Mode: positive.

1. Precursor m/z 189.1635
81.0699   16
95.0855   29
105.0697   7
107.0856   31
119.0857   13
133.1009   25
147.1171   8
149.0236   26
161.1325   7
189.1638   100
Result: The ion is C14H21+. Estimated probability 1.00. RT 5.1 min.
Peak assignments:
m/z 81.0699 C6H9+ (loss of C8H12)
m/z 95.0855 C7H11+ (loss of C7H10)
m/z 105.0697 C8H9+ (loss of C6H12)
m/z 107.0856 C8H11+ (loss of C6H10)
m/z 119.0857 C9H11+ (loss of C5H10)
m/z 133.1009 C10H13+ (loss of C4H8)
m/z 147.1171 C11H15+ (loss of C3H6)
m/z 161.1325 C12H17+ (loss of C2H4)
m/z 189.1638 C14H21+ (precursor)

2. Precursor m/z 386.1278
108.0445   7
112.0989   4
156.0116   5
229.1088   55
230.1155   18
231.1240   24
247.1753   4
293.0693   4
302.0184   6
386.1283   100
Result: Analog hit: Sulfapyrazole | Cc1cc(NS(=O)(=O)c2ccc(N)cc2)n(-c2ccccc2)n1 | [M+H]+ | delta +57.0215 | +C2H3NO. Ion C18H20N5O3S+, neutral C18H19N5O3S. The link is tentative. RT 5.2 min.
Peak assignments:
m/z 108.0445 C6H6NO+
m/z 156.0116 C6H6NO2S+
m/z 229.1088 C12H13N4O+ (loss of C6H7NO2S)
m/z 230.1155 C12H14N4O+•
m/z 231.1240 C12H15N4O+ (loss of C6H5NO2S)
m/z 293.0693 C12H13N4O3S+ (loss of C6H7N)
m/z 386.1283 C18H20N5O3S+ (precursor)

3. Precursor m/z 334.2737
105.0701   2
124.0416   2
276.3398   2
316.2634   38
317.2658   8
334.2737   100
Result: The ion is C21H36NO2+. Estimated probability 1.00. RT 5.2 min.
Peak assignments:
m/z 105.0701 C8H9+
m/z 316.2634 C21H34NO+ (loss of H2O)
m/z 334.2737 C21H36NO2+ (precursor)

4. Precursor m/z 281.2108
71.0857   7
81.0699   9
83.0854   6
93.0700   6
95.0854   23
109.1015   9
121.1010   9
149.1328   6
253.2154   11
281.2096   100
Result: The ion is C17H29O3+. Estimated probability 1.00. RT 5.4 min.
Peak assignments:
m/z 71.0857 C5H11+
m/z 81.0699 C6H9+
m/z 83.0854 C6H11+ (loss of C11H18O3)
m/z 93.0700 C7H9+ (loss of C10H20O3)
m/z 95.0854 C7H11+ (loss of C10H18O3)
m/z 109.1015 C8H13+ (loss of C9H16O3)
m/z 121.1010 C9H13+ (loss of C8H16O3)
m/z 149.1328 C11H17+ (loss of C6H12O3)
m/z 253.2154 C16H29O2+ (loss of CO)
m/z 281.2096 C17H29O3+ (precursor)

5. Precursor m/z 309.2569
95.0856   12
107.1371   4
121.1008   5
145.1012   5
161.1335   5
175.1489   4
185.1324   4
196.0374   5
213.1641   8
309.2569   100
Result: The ion is C23H33+. Estimated probability 0.92. RT 5.1 min.
Peak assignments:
m/z 95.0856 C7H11+
m/z 121.1008 C9H13+ (loss of C14H20)
m/z 145.1012 C11H13+ (loss of C12H20)
m/z 175.1489 C13H19+ (loss of C10H14)
m/z 185.1324 C14H17+ (loss of C9H16)
m/z 213.1641 C16H21+ (loss of C7H12)
m/z 309.2569 C23H33+ (precursor)

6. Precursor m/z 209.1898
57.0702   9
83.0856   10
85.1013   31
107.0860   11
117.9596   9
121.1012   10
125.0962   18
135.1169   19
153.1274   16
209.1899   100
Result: The ion is C14H25O+. Estimated probability 1.00. RT 5.3 min.
Peak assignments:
m/z 57.0702 C4H9+ (loss of C10H16O)
m/z 83.0856 C6H11+ (loss of C8H14O)
m/z 85.1013 C6H13+ (loss of C8H12O)
m/z 107.0860 C8H11+ (loss of C6H14O)
m/z 121.1012 C9H13+ (loss of C5H12O)
m/z 125.0962 C8H13O+ (loss of C6H12)
m/z 135.1169 C10H15+ (loss of C4H10O)
m/z 153.1274 C10H17O+ (loss of C4H8)
m/z 209.1899 C14H25O+ (precursor)

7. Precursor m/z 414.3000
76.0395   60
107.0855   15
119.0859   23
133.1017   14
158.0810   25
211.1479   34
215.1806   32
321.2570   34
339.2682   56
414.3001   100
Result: The ion is C26H40NO3+. Estimated probability 1.00. RT 5.1 min.
Peak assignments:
m/z 76.0395 C2H6NO2+
m/z 107.0855 C8H11+
m/z 119.0859 C9H11+
m/z 133.1017 C10H13+
m/z 158.0810 C7H12NO3+
m/z 211.1479 C16H19+
m/z 321.2570 C24H33+ (loss of C2H7NO3)
m/z 339.2682 C24H35O+ (loss of C2H5NO2)
m/z 414.3001 C26H40NO3+ (precursor)

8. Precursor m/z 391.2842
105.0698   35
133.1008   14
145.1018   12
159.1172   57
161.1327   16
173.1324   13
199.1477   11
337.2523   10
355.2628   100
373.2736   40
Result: The ion is C24H39O4+. Likely class: Steroids and steroid derivatives. Estimated probability 1.00. RT 5.2 min.
Peak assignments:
m/z 105.0698 C8H9+
m/z 133.1008 C10H13+
m/z 145.1018 C11H13+
m/z 159.1172 C12H15+
m/z 161.1327 C12H17+
m/z 173.1324 C13H17+
m/z 199.1477 C15H19+ (loss of C9H20O4)
m/z 337.2523 C24H33O+ (loss of 3 H2O)
m/z 355.2628 C24H35O2+ (loss of 2 H2O)
m/z 373.2736 C24H37O3+ (loss of H2O)

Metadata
Species: Rattus norvegicus
MS platform: Q Exactive
Preparation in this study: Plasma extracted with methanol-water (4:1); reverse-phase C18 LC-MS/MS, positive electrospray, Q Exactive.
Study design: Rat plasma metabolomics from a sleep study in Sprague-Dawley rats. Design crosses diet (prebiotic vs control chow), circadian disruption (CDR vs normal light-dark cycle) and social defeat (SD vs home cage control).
Material: blood plasma
Light cycle: normal light-dark
Extract: methanol-water (4:1)
Treatment: prebiotic diet
Method: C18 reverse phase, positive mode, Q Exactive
Strain: Sprague-Dawley
Time: day 60
Latitude and longitude as deposited: 40.10 N, 102.50 W
Project: ONR Primary - Rat - plasma
Repository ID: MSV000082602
